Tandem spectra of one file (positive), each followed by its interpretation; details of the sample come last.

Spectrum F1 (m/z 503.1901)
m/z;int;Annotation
85.029;29;C4H5O2+
89.060;16;C4H9O2+
97.029;10;C5H5O2+
131.049;16;C9H7O+
133.086;10;C6H13O3+
137.060;45;C8H9O2+
161.060;19;C10H9O2+
163.075;67;C10H11O2+
175.076;28;C11H11O2+
179.071;6;C10H11O3+
187.076;21;C12H11O2+
249.028;8;
279.102;8;C18H15O3+
291.038;8;
299.061;7;
311.129;24;C19H19O4+
323.128;9;C20H19O4+
503.189;100;C26H31O10+ (precursor)
-> Ion formula C26H31O10+; adduct and structure open. (p = 0.99). Observed at 246 s.

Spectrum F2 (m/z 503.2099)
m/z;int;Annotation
141.052;5;C5H10NaO3+
171.027;6;C5H8NaO5+
289.090;6;C10H18NaO8+
317.084;8;C11H18NaO9+
333.080;22;C11H18NaO10+
335.095;17;C11H20NaO10+
471.184;100;C20H32NaO11+ (loss of CH4O)
485.199;5;C21H34NaO11+ (loss of H2O)
503.210;79;C21H36NaO12+ (precursor)
-> Ion C21H36NaO12+, likely [M+Na]+ of C21H36O12; structure open. (p = 0.98). Observed at 257 s.

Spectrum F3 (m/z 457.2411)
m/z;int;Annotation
203.053;28;C6H12NaO6+
207.136;2;C11H20NaO2+
277.178;29;C15H26NaO3+
279.193;7;C15H28NaO3+
457.241;100;C21H38NaO9+ (precursor)
-> Ion C21H38NaO9+, likely [M+Na]+ of C21H38O9; structure open. Class: Prenol lipids. (p = 0.99). Observed at 263 s.

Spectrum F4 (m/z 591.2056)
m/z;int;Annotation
53.929;1;
113.021;2;C3H6NaO3+
175.038;1;C10H7O3+
184.841;1;
185.042;2;C6H10NaO5+
195.837;1;
195.870;1;
201.037;5;C6H10NaO6+
203.053;12;C6H12NaO6+
232.071;15;C11H13NaO4+•
233.079;5;C11H14NaO4+
351.105;2;C15H20NaO8+
365.120;3;
381.124;4;
429.153;5;C21H26NaO8+
527.763;1;
550.099;1;
591.206;100;C27H36NaO13+ (precursor)
-> Ion C27H36NaO13+, likely [M+Na]+ of C27H36O13; structure open. (p = 0.92). Observed at 248 s.
Structure candidates for C27H36O13 [M+Na]+, most likely first: Guaiacylglycerol beta-sinapyl ether 7-O-glucoside, COc1cc(C(OC2OC(CO)C(O)C(O)C2O)C(CO)Oc2c(OC)cc(C=CCO)cc2OC)ccc1O 0.46 | COc1cc(C=CCO)ccc1OC(CO)C(OC1OC(CO)C(O)C(O)C1O)c1cc(OC)c(O)c(OC)c1 0.13 | Citrusin B, COc1cc(C(O)C(CO)Oc2c(OC)cc(C=CCO)cc2OC)ccc1OC1OC(CO)C(O)C(O)C1O 0.06 | something else 0.35

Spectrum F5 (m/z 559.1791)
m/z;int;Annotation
113.022;2;C3H6NaO3+
161.059;1;C10H9O2+
185.042;2;C6H10NaO5+
200.044;1;
201.037;2;C6H10NaO6+
201.053;1;
202.060;5;C10H11NaO3+•
203.053;27;C6H12NaO6+
349.104;2;C19H18NaO5+
379.116;1;C20H20NaO6+
559.179;100;C26H32NaO12+ (precursor)
-> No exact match. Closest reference: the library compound, COc1ccc(C(OC2OC(CO)C(O)C(O)C2O)C(CO)Oc2ccc(C=CCO)cc2OC)cc1O ([M+Na]+ 561.1942), shifted by -2.0157 (-H2). (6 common, 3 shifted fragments) Formula C26H32O12, [M+Na]+. The scaffold is a hypothesis. Observed at 265 s.

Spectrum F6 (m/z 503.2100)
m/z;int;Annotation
137.060;19;C8H9O2+
171.027;8;C5H8NaO5+
175.076;8;C11H11O2+
229.069;4;C8H14NaO6+
251.107;4;C17H15O2+
279.103;4;
289.090;5;C10H18NaO8+
311.127;10;
317.084;7;
323.128;5;
333.079;100;C11H18NaO10+
335.095;20;C11H20NaO10+
445.170;5;C18H30NaO11+ (loss of C3H6O)
471.184;46;C20H32NaO11+ (loss of CH4O)
485.199;10;C21H34NaO11+ (loss of H2O)
503.210;88;C21H36NaO12+ (precursor)
-> Ion C21H36NaO12+, likely [M+Na]+ of C21H36O12; structure open. Class: Fatty Acyls. (p = 0.96). Observed at 263 s.

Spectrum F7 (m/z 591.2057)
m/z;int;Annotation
113.021;2;C3H6NaO3+
185.042;2;C6H10NaO5+
201.037;12;C6H10NaO6+
202.060;1;
203.053;29;C6H12NaO6+
232.071;17;C11H13NaO4+•
233.078;7;C11H14NaO4+
381.131;9;C20H22NaO6+
393.079;5;C16H18NaO10+
411.140;1;
429.152;1;C21H26NaO8+
591.206;100;C27H36NaO13+ (precursor)
-> Ion C27H36NaO13+, likely [M+Na]+ of C27H36O13; structure open. (p = 0.94). Observed at 255 s.
Structure candidates for C27H36O13 [M+Na]+, most likely first: Guaiacylglycerol beta-sinapyl ether 7-O-glucoside, COc1cc(C(OC2OC(CO)C(O)C(O)C2O)C(CO)Oc2c(OC)cc(C=CCO)cc2OC)ccc1O 0.46 | COc1cc(C=CCO)ccc1OC(CO)C(OC1OC(CO)C(O)C(O)C1O)c1cc(OC)c(O)c(OC)c1 0.13 | Citrusin B, COc1cc(C(O)C(CO)Oc2c(OC)cc(C=CCO)cc2OC)ccc1OC1OC(CO)C(O)C(O)C1O 0.06 | something else 0.35

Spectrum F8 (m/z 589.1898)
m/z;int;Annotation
82.925;1;
113.021;2;C3H6NaO3+
185.043;3;C6H10NaO5+
201.037;12;C6H10NaO6+
201.053;2;C10H10NaO3+
203.053;3;C6H12NaO6+
232.072;2;C13H12O4+•
311.710;1;
318.220;1;C20H30O3+•
335.026;2;C11H11O12+
335.059;2;C10H16NaO11+
379.099;7;C16H20NaO9+
413.403;1;
427.139;4;C23H23O8+
589.192;100;C27H34NaO13+ (precursor)
-> Ion C27H34NaO13+, likely [M+Na]+ of C27H34O13; structure open. (p = 0.94). Observed at 260 s.
Structure candidates for C27H34O13 [M+Na]+, most likely first: COc1cc(C(=O)C(COC2OC(CO)C(O)C(O)C2O)Oc2c(OC)cc(C=CCO)cc2OC)ccc1O (in silico) 0.05 | COc1cc(C=CCO)cc(OC)c1OC(COC1OC(CO)C(O)C(O)C1O)C(O)c1ccc2c(c1)OCO2 (in silico) 0.04 | COc1cc(C2Oc3cc(C=CCOC4OC(CO)C(O)C(O)C4O)cc(OC)c3OC2CO)cc(OC)c1O (in silico) 0.03 | something else 0.88

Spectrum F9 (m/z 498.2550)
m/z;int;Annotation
73.029;27;C3H5O2+
81.070;30;C6H9+
85.029;28;C4H5O2+
93.070;86;C7H9+
95.086;24;C7H11+
97.029;22;C5H5O2+
107.086;26;C8H11+
109.102;14;C8H13+
115.039;21;C5H7O3+
127.039;16;C6H7O3+
133.050;43;C5H9O4+
135.117;100;C10H15+
137.133;20;C10H17+
145.050;43;C6H9O4+
163.060;17;C6H11O5+
179.055;14;C6H11O6+
259.081;20;C11H15O7+
295.102;24;C11H19O9+
-> Ion C21H40NO12+, likely [M+NH4]+ of C21H36O12; structure open. (p = 0.99). Observed at 257 s.

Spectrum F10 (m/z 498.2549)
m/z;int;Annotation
73.029;45;C3H5O2+
81.071;33;C6H9+
85.029;47;C4H5O2+
93.070;100;C7H9+
95.086;19;C7H11+
97.029;37;C5H5O2+
107.086;23;C8H11+
109.102;14;C8H13+
115.039;29;C5H7O3+
127.039;26;C6H7O3+
133.050;38;C5H9O4+
135.117;67;C10H15+
137.132;17;C10H17+
145.049;39;C6H9O4+
153.128;15;C10H17O+
163.061;17;C6H11O5+
241.071;15;C11H13O6+
259.082;17;C11H15O7+
-> Ion C21H40NO12+, likely [M+NH4]+ of C21H36O12; structure open. (p = 0.99). Observed at 263 s.

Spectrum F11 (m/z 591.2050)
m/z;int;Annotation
113.021;2;C3H6NaO3+
185.042;2;C6H10NaO5+
201.037;11;C6H10NaO6+
202.061;1;
203.053;31;C6H12NaO6+
232.071;18;C11H13NaO4+•
233.078;7;
381.130;9;C20H22NaO6+
411.144;2;
591.205;100;C27H36NaO13+ (precursor)
-> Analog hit: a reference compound | COc1ccc(C(OC2OC(CO)C(O)C(O)C2O)C(CO)Oc2ccc(C=CCO)cc2OC)cc1O | [M+Na]+ | delta +30.0106 | +CH2O. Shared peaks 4, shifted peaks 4. That gives C27H36O13 ([M+Na]+). The link is tentative. Observed at 256 s.

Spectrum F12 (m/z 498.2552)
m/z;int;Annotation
69.034;7;C4H5O+
73.029;28;C3H5O2+
81.071;18;C6H9+
85.029;29;C4H5O2+
91.055;11;C7H7+
93.070;100;C7H9+
95.086;20;C7H11+
97.029;25;C5H5O2+
107.086;26;C8H11+
109.102;9;C8H13+
115.039;19;C5H7O3+
127.039;17;C6H7O3+
133.050;25;C5H9O4+
135.117;98;C10H15+
145.050;27;C6H9O4+
163.060;9;C6H11O5+
241.070;6;C11H13O6+
259.082;10;C11H15O7+
-> Ion C21H40NO12+, likely [M+NH4]+ of C21H36O12; structure open. (p = 0.99). Observed at 260 s.

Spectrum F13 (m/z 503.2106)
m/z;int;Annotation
141.052;5;C5H10NaO3+
171.027;12;C5H8NaO5+
289.089;8;C10H18NaO8+
317.084;14;C11H18NaO9+
333.079;65;C11H18NaO10+
335.095;20;C11H20NaO10+
403.158;4;C16H28NaO10+
431.153;7;C17H28NaO11+ (loss of C4H8O)
445.168;7;C18H30NaO11+ (loss of C3H6O)
471.184;100;C20H32NaO11+ (loss of CH4O)
485.200;15;C21H34NaO11+ (loss of H2O)
503.210;98;C21H36NaO12+ (precursor)
-> Ion C21H36NaO12+, likely [M+Na]+ of C21H36O12; structure open. (p = 0.97). Observed at 260 s.

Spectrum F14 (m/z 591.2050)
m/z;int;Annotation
83.011;1;C2H4NaO2+
112.014;1;
113.021;2;C3H6NaO3+
157.047;1;C5H10NaO4+
157.998;1;
185.043;4;C6H10NaO5+
201.037;9;C6H10NaO6+
203.053;10;C6H12NaO6+
232.071;12;C11H13NaO4+•
233.080;4;C11H14NaO4+
365.121;1;C16H22NaO8+
381.119;5;C18H21O9+
407.134;2;C20H23O9+
411.139;1;
561.194;2;C26H34NaO12+ (loss of CH2O)
577.494;1;
591.205;100;C27H36NaO13+ (precursor)
-> Ion C27H36NaO13+, likely [M+Na]+ of C27H36O13; structure open. (p = 0.91). Observed at 258 s.
Structure candidates for C27H36O13 [M+Na]+, most likely first: Guaiacylglycerol beta-sinapyl ether 7-O-glucoside, COc1cc(C(OC2OC(CO)C(O)C(O)C2O)C(CO)Oc2c(OC)cc(C=CCO)cc2OC)ccc1O 0.46 | COc1cc(C=CCO)ccc1OC(CO)C(OC1OC(CO)C(O)C(O)C1O)c1cc(OC)c(O)c(OC)c1 0.13 | Citrusin B, COc1cc(C(O)C(CO)Oc2c(OC)cc(C=CCO)cc2OC)ccc1OC1OC(CO)C(O)C(O)C1O 0.06 | something else 0.35

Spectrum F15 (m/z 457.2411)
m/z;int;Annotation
201.037;2;C6H10NaO6+
203.053;10;C6H12NaO6+
277.178;23;C15H26NaO3+
279.193;11;C15H28NaO3+
457.241;100;C21H38NaO9+ (precursor)
-> Ion C21H38NaO9+, likely [M+Na]+ of C21H38O9; structure open. (p = 0.99). Observed at 264 s.

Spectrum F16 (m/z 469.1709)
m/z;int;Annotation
63.093;5;
123.044;16;C7H7O2+
155.071;39;C8H11O3+
167.071;10;C9H11O3+
174.936;4;
181.050;13;C9H9O4+
183.065;100;C9H11O4+
207.065;7;C11H11O4+
208.073;9;
225.076;22;C11H13O5+
293.238;5;
301.090;8;
313.182;5;
442.857;5;
-> Ion C22H29O11+, likely [M+H]+ of C22H28O11; structure open. (p = 0.94). Observed at 247 s.
Structure candidates for C22H28O11 [M+H]+, most likely first: COc1cc(C(=O)C(CO)Oc2c(OC)cc(C(O)C(O)CO)cc2OC)cc(OC)c1O (in silico) 0.13 | something else 0.87

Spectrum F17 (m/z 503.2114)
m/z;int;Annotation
171.026;6;C5H8NaO5+
289.089;6;C10H18NaO8+
317.084;8;C11H18NaO9+
333.079;30;C11H18NaO10+
335.095;16;C11H20NaO10+
471.184;100;C20H32NaO11+ (loss of CH4O)
485.200;5;C21H34NaO11+ (loss of H2O)
503.211;76;C21H36NaO12+ (precursor)
-> Ion C21H36NaO12+, likely [M+Na]+ of C21H36O12; structure open. (p = 0.98). Observed at 255 s.

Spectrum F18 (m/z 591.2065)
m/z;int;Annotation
112.014;2;
112.937;1;
113.021;2;C3H6NaO3+
181.050;1;C9H9O4+
185.043;2;C6H10NaO5+
201.037;9;C6H10NaO6+
203.053;27;C6H12NaO6+
232.071;18;C11H13NaO4+•
233.079;9;C11H14NaO4+
254.174;1;
295.249;1;
381.130;9;C20H22NaO6+
393.081;3;C18H17O10+
549.160;2;C24H30NaO13+ (loss of C3H6)
550.161;16;
591.207;100;C27H36NaO13+ (precursor)
-> Ion C27H36NaO13+, likely [M+Na]+ of C27H36O13; structure open. (p = 0.92). Observed at 254 s.
Structure candidates for C27H36O13 [M+Na]+, most likely first: Guaiacylglycerol beta-sinapyl ether 7-O-glucoside, COc1cc(C(OC2OC(CO)C(O)C(O)C2O)C(CO)Oc2c(OC)cc(C=CCO)cc2OC)ccc1O 0.46 | COc1cc(C=CCO)ccc1OC(CO)C(OC1OC(CO)C(O)C(O)C1O)c1cc(OC)c(O)c(OC)c1 0.13 | Citrusin B, COc1cc(C(O)C(CO)Oc2c(OC)cc(C=CCO)cc2OC)ccc1OC1OC(CO)C(O)C(O)C1O 0.06 | something else 0.35

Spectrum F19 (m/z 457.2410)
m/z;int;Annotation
147.044;5;C9H7O2+
203.053;45;C6H12NaO6+
207.136;4;C11H20NaO2+
277.178;45;C15H26NaO3+
279.194;2;C15H28NaO3+
457.241;100;C21H38NaO9+ (precursor)
-> Ion C21H38NaO9+, likely [M+Na]+ of C21H38O9; structure open. Class: Prenol lipids. (p = 0.99). Observed at 254 s.

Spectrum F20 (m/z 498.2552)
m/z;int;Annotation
59.050;7;C3H7O+
73.029;21;C3H5O2+
81.070;14;C6H9+
85.029;24;C4H5O2+
91.055;11;C7H7+
93.070;100;C7H9+
95.086;19;C7H11+
97.029;19;C5H5O2+
107.086;24;C8H11+
109.102;6;C8H13+
115.039;16;C5H7O3+
127.039;15;C6H7O3+
133.050;22;C5H9O4+
135.117;94;C10H15+
145.050;24;C6H9O4+
163.060;8;C6H11O5+
241.071;6;C11H13O6+
259.081;9;C11H15O7+
-> Ion C21H40NO12+, likely [M+NH4]+ of C21H36O12; structure open. (p = 0.99). Observed at 261 s.

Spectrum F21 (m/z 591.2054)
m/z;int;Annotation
113.021;2;C3H6NaO3+
185.042;2;C6H10NaO5+
201.037;6;C6H10NaO6+
203.053;17;C6H12NaO6+
232.070;14;C11H13NaO4+•
233.079;4;C11H14NaO4+
299.748;2;
334.954;3;
334.988;2;C10H7O13+
381.126;5;
382.894;1;
407.133;2;C20H23O9+
429.153;2;C21H26NaO8+
549.494;2;
591.205;100;C27H36NaO13+ (precursor)
-> Ion C27H36NaO13+, likely [M+Na]+ of C27H36O13; structure open. (p = 0.93). Observed at 247 s.
Structure candidates for C27H36O13 [M+Na]+, most likely first: Guaiacylglycerol beta-sinapyl ether 7-O-glucoside, COc1cc(C(OC2OC(CO)C(O)C(O)C2O)C(CO)Oc2c(OC)cc(C=CCO)cc2OC)ccc1O 0.46 | COc1cc(C=CCO)ccc1OC(CO)C(OC1OC(CO)C(O)C(O)C1O)c1cc(OC)c(O)c(OC)c1 0.13 | Citrusin B, COc1cc(C(O)C(CO)Oc2c(OC)cc(C=CCO)cc2OC)ccc1OC1OC(CO)C(O)C(O)C1O 0.06 | something else 0.35

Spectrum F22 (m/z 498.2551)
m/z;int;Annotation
59.050;11;C3H7O+
69.034;9;C4H5O+
73.029;27;C3H5O2+
81.071;21;C6H9+
85.029;36;C4H5O2+
91.055;15;C7H7+
93.070;100;C7H9+
95.086;16;C7H11+
97.029;31;C5H5O2+
107.086;22;C8H11+
108.094;9;
115.039;20;C5H7O3+
127.039;20;C6H7O3+
133.050;36;C5H9O4+
135.117;68;C10H15+
145.050;34;C6H9O4+
163.060;14;C6H11O5+
259.081;12;C11H15O7+
-> Ion C21H40NO12+, likely [M+NH4]+ of C21H36O12; structure open. (p = 0.99). Observed at 262 s.

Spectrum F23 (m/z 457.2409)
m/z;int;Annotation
201.038;2;C6H10NaO6+
203.053;11;C6H12NaO6+
277.178;20;C15H26NaO3+
279.193;12;C15H28NaO3+
457.241;100;C21H38NaO9+ (precursor)
-> Ion C21H38NaO9+, likely [M+Na]+ of C21H38O9; structure open. (p = 0.99). Observed at 261 s.

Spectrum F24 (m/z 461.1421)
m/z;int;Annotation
205.047;79;C9H10NaO4+
266.076;55;C11H15NaO6+•
267.084;10;C11H16NaO6+
431.130;4;
461.142;100;C21H26NaO10+ (precursor)
-> Ion formula C21H26NaO10+; adduct and structure open. Possibly formed in the source. (p = 0.94). Observed at 246 s.

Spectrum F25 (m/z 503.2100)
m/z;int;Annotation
141.052;5;C5H10NaO3+
171.026;9;C5H8NaO5+
289.090;7;C10H18NaO8+
317.085;13;C11H18NaO9+
333.079;92;C11H18NaO10+
335.095;20;C11H20NaO10+
431.153;5;C17H28NaO11+ (loss of C4H8O)
445.169;5;C18H30NaO11+ (loss of C3H6O)
471.184;81;C20H32NaO11+ (loss of CH4O)
485.200;15;C21H34NaO11+ (loss of H2O)
503.210;100;C21H36NaO12+ (precursor)
-> Ion C21H36NaO12+, likely [M+Na]+ of C21H36O12; structure open. (p = 0.97). Observed at 261 s.

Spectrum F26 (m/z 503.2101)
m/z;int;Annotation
171.026;5;C5H8NaO5+
289.089;6;C10H18NaO8+
317.084;8;C11H18NaO9+
333.079;25;C11H18NaO10+
335.095;16;C11H20NaO10+
471.184;100;C20H32NaO11+ (loss of CH4O)
485.200;5;C21H34NaO11+ (loss of H2O)
503.210;76;C21H36NaO12+ (precursor)
-> Ion C21H36NaO12+, likely [M+Na]+ of C21H36O12; structure open. (p = 0.98). Observed at 256 s.

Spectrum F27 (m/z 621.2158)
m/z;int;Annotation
113.021;2;C3H6NaO3+
185.042;2;C6H10NaO5+
201.037;18;C6H10NaO6+
203.053;16;C6H12NaO6+
231.062;2;
232.071;45;C11H13NaO4+•
233.078;21;C11H14NaO4+
411.141;28;C21H24NaO7+
441.152;4;C22H26NaO8+
621.215;100;C28H38NaO14+ (precursor)
-> Ion C28H38NaO14+, likely [M+Na]+ of C28H38O14; structure open. (p = 1.00). Observed at 263 s.
Structure candidates for C28H38O14 [M+Na]+, most likely first: COc1cc(C(OC2OC(CO)C(O)C(O)C2O)C(CO)Oc2c(OC)cc(C=CCO)cc2OC)cc(OC)c1O 0.49 | COc1cc(C(O)C(COC2OC(CO)C(O)C(O)C2O)Oc2c(OC)cc(CC=CO)cc2OC)cc(OC)c1O 0.10 | COc1cc(C(O)C(COC2C(O)OC(CO)C(O)C2O)Oc2c(OC)cc(C=CCO)cc2OC)cc(OC)c1O 0.04 | something else 0.37

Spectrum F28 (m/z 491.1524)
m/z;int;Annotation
205.047;95;C9H10NaO4+
266.076;60;C11H15NaO6+•
267.084;14;C11H16NaO6+
461.141;6;C21H26NaO10+ (loss of CH2O)
491.153;100;C22H28NaO11+ (precursor)
-> Ion C22H28NaO11+, likely [M+Na]+ of C22H28O11; structure open. (p = 0.98). Observed at 246 s.
Structure candidates for C22H28O11 [M+Na]+, most likely first: COc1cc(C(=O)C(CO)Oc2c(OC)cc(C(O)C(O)CO)cc2OC)cc(OC)c1O (in silico) 0.19 | something else 0.81

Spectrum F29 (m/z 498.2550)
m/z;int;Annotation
73.029;23;C3H5O2+
81.071;35;C6H9+
85.029;26;C4H5O2+
93.070;89;C7H9+
95.086;26;C7H11+
97.029;24;C5H5O2+
107.086;23;C8H11+
109.102;13;C8H13+
115.039;23;C5H7O3+
127.039;19;C6H7O3+
133.050;50;C5H9O4+
135.117;100;C10H15+
137.133;18;C10H17+
145.050;35;C6H9O4+
163.060;17;C6H11O5+
179.055;16;C6H11O6+
259.081;16;C11H15O7+
295.102;21;C11H19O9+
-> Ion C21H40NO12+, likely [M+NH4]+ of C21H36O12; structure open. (p = 0.99). Observed at 256 s.

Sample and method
Source: Euthamia graminifolia
Mass spectrometer: Orbitrap Fusion
Study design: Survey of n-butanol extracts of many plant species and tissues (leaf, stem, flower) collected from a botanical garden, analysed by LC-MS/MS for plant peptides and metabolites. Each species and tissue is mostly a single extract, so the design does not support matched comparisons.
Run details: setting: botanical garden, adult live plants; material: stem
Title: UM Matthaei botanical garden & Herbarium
Keywords: Plant peptides
